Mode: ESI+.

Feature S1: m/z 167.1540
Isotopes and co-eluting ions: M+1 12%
# over 70%
167.154 [precursor]
# up to 10%
161.067, 139.123 [C8H15N2+ loss of C2H4], 138.115, 137.108 [C8H13N2+ loss of C2H6], 126.128 [C8H16N+ loss of C2H3N], 98.097 [C6H12N+ loss of C4H7N]
Annotation: Composition C10H19N2+; not identified further. RT = 23 s CE 50.

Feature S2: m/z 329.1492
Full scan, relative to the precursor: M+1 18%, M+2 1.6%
# over 70%
255.113 [C15H15N2O2+ loss of C3H6O2]
# 30 to 70%
297.124 [C17H17N2O3+ loss of CH4O], 240.089 [C14H12N2O2+•], 227.118 [C14H15N2O+ loss of C4H6O3]
# 10 to 30%
269.128 [C16H17N2O2+ loss of C2H4O2], 239.080, 211.087 [C13H11N2O+ loss of C5H10O3], 98.984
# up to 10%
254.106, 253.099, 237.103 [C15H13N2O+ loss of C3H8O3], 212.095, 209.108 [C14H13N2+ loss of C4H8O4], 199.123 [C13H15N2+ loss of C5H6O4]
Annotation: Composition C18H21N2O4+; not identified further. RT = 46 s CE 50.

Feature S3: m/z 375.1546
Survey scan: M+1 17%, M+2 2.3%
# over 70%
255.113 [C15H15N2O2+ loss of C4H8O4]
# 30 to 70%
315.135 [C17H19N2O4+ loss of C2H4O2]
# 10 to 30%
311.100, 283.108 [C16H15N2O3+ loss of C3H8O3], 241.098, 240.090 [C14H12N2O2+•], 227.118 [C14H15N2O+ loss of C5H8O5]
Annotation: Ion C19H23N2O6+, likely [M+H]+ of C19H22N2O6; structure open. RT = 47 s CE 50.

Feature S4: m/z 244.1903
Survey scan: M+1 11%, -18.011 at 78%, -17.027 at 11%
# over 70%
226.180 [C13H24NO2+ loss of H2O]
# 30 to 70%
170.176, 92.982, 87.079, 83.086 [C6H11+ loss of C7H15NO3]
Annotation: Composition C13H26NO3+; not identified further. RT = 52 s CE 50.

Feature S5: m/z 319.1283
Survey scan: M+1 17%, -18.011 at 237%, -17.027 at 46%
# over 70%
256.097 [C15H14NO3+ loss of CH5NO2]
# 30 to 70%
228.102 [C14H14NO2+ loss of C2H5NO3], 214.087 [C13H12NO2+ loss of C3H7NO3], 188.071 [C11H10NO2+ loss of C5H9NO3]
# 10 to 30%
302.102 [C16H16NO5+ loss of NH3], 284.093, 139.039 [C7H7O3+ loss of C9H12N2O2], 138.054 [C7H8NO2+ loss of C9H11NO3], 136.077
Annotation: Composition C16H19N2O5+; not identified further. RT = 54 s CE 50.

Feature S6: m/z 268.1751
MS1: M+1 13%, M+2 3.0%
# over 70%
87.044 [C4H7O2+ loss of C7H19NO4]
# 30 to 70%
136.062, 89.060 [C4H9O2+ loss of C7H17NO4]
# 10 to 30%
154.981, 133.086 [C6H13O3+ loss of C5H13NO3], 59.049 [C3H7O+], 56.068
Annotation: Ion C11H26NO6+, likely [M+NH4]+ of C11H22O6; structure open. RT = 55 s CE 50.
Candidates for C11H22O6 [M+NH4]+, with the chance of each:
  COCCOCCOCCOCCOCC=O (0.33)
  methyl 3-[2-[2-(2-methoxyethoxy)ethoxy]ethoxy]propanoate, COCCOCCOCCOCCC(=O)OC (0.06)
  other (0.61)

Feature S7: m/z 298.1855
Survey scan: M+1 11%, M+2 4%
# over 70%
87.044 [C4H7O2+]
# 10 to 30%
195.123 [C8H19O5+ loss of C4H9NO2], 133.086 [C6H13O3+ loss of C6H15NO4], 89.060 [C4H9O2+], 59.049 [C3H7O+]
# up to 10%
298.181, 131.070 [C6H11O3+ loss of C6H17NO4], 115.140, 62.964
Annotation: Ion C12H28NO7+, likely [M+NH4]+ of C12H24O7; structure open. RT = 55 s CE 50.
Candidates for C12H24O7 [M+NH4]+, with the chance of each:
  O=CCOCCOCCOCCOCCOCCO (0.18)
  1,4,7,10,13,16-hexaoxacyclooctadecan-2-ol, OC1COCCOCCOCCOCCOCCO1 (0.06)
  other (0.76)

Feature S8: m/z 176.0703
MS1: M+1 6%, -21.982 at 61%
# over 70%
130.065 [C9H8N+ loss of CH2O2]
# 30 to 70%
158.060 [C10H8NO+ loss of H2O], 132.044 [C8H6NO+ loss of C2H4O]
# 10 to 30%
89.913
Annotation: Ion C10H10NO2+, likely [M+H]+ of C10H9NO2; structure open. RT = 55 s CE 50.
Candidates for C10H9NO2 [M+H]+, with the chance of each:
  Indole-3-acetic acid, O=C(O)Cc1c[nH]c2ccccc12 (0.34)
  other (0.66)

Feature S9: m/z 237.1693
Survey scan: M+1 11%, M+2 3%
# over 70%
59.049 [C3H7O+ loss of C8H18O4]
# 30 to 70%
87.044 [C4H7O2+ loss of C7H18O3]
# 10 to 30%
225.128, 116.076
Annotation: Composition C11H25O5+; not identified further. RT = 55 s CE 50.

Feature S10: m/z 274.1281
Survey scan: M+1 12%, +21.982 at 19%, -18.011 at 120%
# over 70%
85.028 [C4H5O2+ loss of C8H15NO4], 75.044 [C3H7O2+ loss of C9H13NO4]
# 30 to 70%
182.081 [C9H12NO3+ loss of C3H8O3], 154.086 [C8H12NO2+ loss of C4H8O4], 150.055 [C8H8NO2+ loss of C4H12O4], 122.059 [C7H8NO+ loss of C5H12O5]
# 10 to 30%
241.140, 72.081 [C4H10N+]
Annotation: Tentative composition C12H20NO6+. RT = 55 s CE 50.

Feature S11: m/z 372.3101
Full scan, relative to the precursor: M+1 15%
# over 70%
85.028 [C4H5O2+]
# 10 to 30%
372.311 [precursor], 269.268, 89.060
# up to 10%
268.263 [C17H34NO+ loss of C4H8O3], 123.082, 114.092 [C6H12NO+], 60.081 [C3H10N+], 59.955, 59.049 [C3H7O+], 57.070 [C4H9+]
Annotation: Composition C21H42NO4+; not identified further. RT = 55 s CE 50.

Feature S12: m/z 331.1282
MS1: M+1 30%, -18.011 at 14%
# over 70%
271.107 [C15H15N2O3+ loss of C2H4O2], 253.097 [C15H13N2O2+ loss of C2H6O3]
# 30 to 70%
267.113 [C16H15N2O2+ loss of CH2O2 + H2O], 164.108 [C10H14NO+ loss of C7H5NO4], 144.863, 86.096 [C5H12N+], 60.056
Annotation: Composition C17H19N2O5+; not identified further. Possibly formed in the source. RT = 56 s CE 50.

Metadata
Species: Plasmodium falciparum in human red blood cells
Instrument: Thermo Orbitrap Exploris 240
Health: infected
Material: red blood cells
Time: 8 h
Strain: PfD7-GFP
Dose: 41 µM
This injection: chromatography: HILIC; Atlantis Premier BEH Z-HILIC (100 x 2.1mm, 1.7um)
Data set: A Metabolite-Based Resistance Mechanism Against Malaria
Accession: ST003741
